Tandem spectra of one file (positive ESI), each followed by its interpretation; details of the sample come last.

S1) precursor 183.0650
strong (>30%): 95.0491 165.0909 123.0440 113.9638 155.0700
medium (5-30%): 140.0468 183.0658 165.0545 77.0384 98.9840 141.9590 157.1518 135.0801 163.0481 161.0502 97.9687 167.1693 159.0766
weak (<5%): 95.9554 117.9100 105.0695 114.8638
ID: C9H11O4+; most likely C9H10O4 as [M+H]+. No structure assigned. Estimated probability 0.94. RT = 571 s.
Possible structures for C9H10O4 [M+H]+ (probability): Syringaldehyde, COc1cc(C=O)cc(OC)c1O (0.30) | something else (0.70)
Peaks: 77.0384: C6H5+ | 95.0491: C6H7O+ | 105.0695: C8H9+ | 123.0440: C7H7O2+ | 140.0468: C7H8O3+• | 155.0700: C8H11O3+ | 165.0545: C9H9O3+ | 183.0658: C9H11O4+ (precursor)

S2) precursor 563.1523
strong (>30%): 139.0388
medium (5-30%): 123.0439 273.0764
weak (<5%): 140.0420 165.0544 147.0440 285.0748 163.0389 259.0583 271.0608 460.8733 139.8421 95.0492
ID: Ion formula C30H27O11+; adduct and structure open. Likely class: Flavonoids. Estimated probability 0.99. RT = 580 s.
Peaks: 123.0439: C7H7O2+ | 139.0388: C7H7O3+ | 165.0544: C9H9O3+ | 273.0764: C15H13O5+

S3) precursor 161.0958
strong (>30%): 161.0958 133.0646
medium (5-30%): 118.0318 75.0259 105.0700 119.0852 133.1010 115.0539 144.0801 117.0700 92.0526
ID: Ion formula C11H13O+; adduct and structure open. Possibly formed in the source. Estimated probability 0.99. RT = 570 s.
Peaks: 105.0700: C8H9+ | 115.0539: C9H7+ | 117.0700: C9H9+ | 119.0852: C9H11+ | 133.0646: C9H9O+ | 133.1010: C10H13+ | 161.0958: C11H13O+ (precursor)

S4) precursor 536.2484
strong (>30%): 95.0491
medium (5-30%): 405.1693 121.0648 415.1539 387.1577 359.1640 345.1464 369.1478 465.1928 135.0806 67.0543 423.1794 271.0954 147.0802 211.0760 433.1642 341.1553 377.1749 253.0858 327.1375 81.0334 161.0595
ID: C27H38NO10+; most likely C27H34O10 as [M+NH4]+. No structure assigned. Estimated probability 0.99. RT = 578 s.
Peaks: 67.0543: C5H7+ | 81.0334: C5H5O+ | 95.0491: C6H7O+ | 121.0648: C8H9O+ | 135.0806: C9H11O+ | 147.0802: C10H11O+ | 161.0595: C10H9O2+ | 211.0760: C14H11O2+ | 253.0858: C16H13O3+ | 271.0954: C16H15O4+ | 359.1640: C24H23O3+ | 377.1749: C24H25O4+ | 387.1577: C25H23O4+ | 405.1693: C25H25O5+ | 423.1794: C25H27O6+ | 433.1642: C26H25O6+

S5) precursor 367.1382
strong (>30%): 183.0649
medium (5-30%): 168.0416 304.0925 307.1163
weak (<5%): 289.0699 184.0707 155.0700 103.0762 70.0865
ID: Formula only (level 4): C18H22O8, [M+H]+. RT = 574 s.
Peaks: 168.0416: C8H8O4+• | 183.0649: C9H11O4+ | 289.0699: C15H13O6+ | 304.0925: C16H16O6+• | 307.1163: C16H19O6+

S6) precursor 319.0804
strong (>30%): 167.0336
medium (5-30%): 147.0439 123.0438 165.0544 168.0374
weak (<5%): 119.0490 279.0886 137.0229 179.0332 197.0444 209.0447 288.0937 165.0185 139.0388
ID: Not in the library, but it fragments like 3`,4,4`,5,7-Pentahydroxyflavan (Oc1cc(O)c2c(c1)OC(c1ccc(O)c(O)c1)CC2O) offset by +27.9949 = +CO. Formula C16H14O7, [M+H]+. The scaffold is a hypothesis. RT = 573 s.
Peaks: 119.0490: C8H7O+ | 123.0438: C7H7O2+ | 137.0229: C7H5O3+ | 139.0388: C7H7O3+ | 147.0439: C9H7O2+ | 165.0185: C8H5O4+ | 165.0544: C9H9O3+ | 167.0336: C8H7O4+ | 179.0332: C9H7O4+

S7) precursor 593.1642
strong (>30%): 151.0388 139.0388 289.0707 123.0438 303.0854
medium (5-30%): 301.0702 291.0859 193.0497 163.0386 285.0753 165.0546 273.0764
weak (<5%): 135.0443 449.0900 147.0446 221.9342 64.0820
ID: C31H29O12+; most likely C31H28O12 as [M+H]+. No structure assigned. Likely class: Flavonoids. Estimated probability 0.99. RT = 575 s.
Possible structures for C31H28O12 [M+H]+ (probability): 8,8'-Methylenebiscatechin, Oc1ccc(C2Oc3c(Cc4c(O)cc(O)c5c4OC(c4ccc(O)c(O)c4)C(O)C5)c(O)cc(O)c3CC2O)cc1O (0.10) | Oc1ccc(C2Oc3cc(O)c(Cc4c(O)cc(O)c5c4OC(c4ccc(O)c(O)c4)C(O)C5)c(O)c3CC2O)cc1O (0.09) | Oc1ccc(C2Oc3cc(O)c(Cc4c(O)cc5c(c4O)CC(O)C(c4ccc(O)c(O)c4)O5)c(O)c3CC2O)cc1O (0.08) | something else (0.73)
Peaks: 123.0438: C7H7O2+ | 135.0443: C8H7O2+ | 139.0388: C7H7O3+ | 147.0446: C9H7O2+ | 151.0388: C8H7O3+ | 163.0386: C9H7O3+ | 165.0546: C9H9O3+ | 193.0497: C10H9O4+ | 273.0764: C15H13O5+ | 285.0753: C16H13O5+ | 289.0707: C15H13O6+ | 291.0859: C15H15O6+ | 301.0702: C16H13O6+ | 303.0854: C16H15O6+

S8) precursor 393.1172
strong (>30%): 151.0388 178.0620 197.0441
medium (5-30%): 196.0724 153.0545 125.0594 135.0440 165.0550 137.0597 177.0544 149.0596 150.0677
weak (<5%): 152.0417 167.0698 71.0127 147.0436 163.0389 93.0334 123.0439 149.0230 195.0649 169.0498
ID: C19H21O9+; most likely C19H20O9 as [M+H]+. No structure assigned. Estimated probability 0.77. RT = 569 s.
Possible structures for C19H20O9 [M+H]+ (probability): COc1cc(C(=O)C(CO)Oc2c(OC)cc(C(=O)O)cc2OC)ccc1O (in silico) (0.18) | something else (0.82)
Peaks: 125.0594: C7H9O2+ | 135.0440: C8H7O2+ | 137.0597: C8H9O2+ | 149.0596: C9H9O2+ | 151.0388: C8H7O3+ | 153.0545: C8H9O3+ | 165.0550: C9H9O3+ | 177.0544: C10H9O3+ | 178.0620: C10H10O3+• | 196.0724: C10H12O4+• | 197.0441: C9H9O5+

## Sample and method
Listed for the study as a whole: Bacteria, Fungi
Mass spectrometer: Q Exactive Plus
Preparation in this study: Wood shavings (20 mg) extracted in 50/50 methanol/water overnight; swabs extracted in ethanol; dried and reconstituted in 5% acetonitrile/water with 0.1% formic acid; reverse phase LC-MS/MS on Q Exactive Plus.
Material: wood shavings extract
Method: reverse phase LC-MS/MS, Q Exactive Plus
Extract: 50% methanol soak
Dataset: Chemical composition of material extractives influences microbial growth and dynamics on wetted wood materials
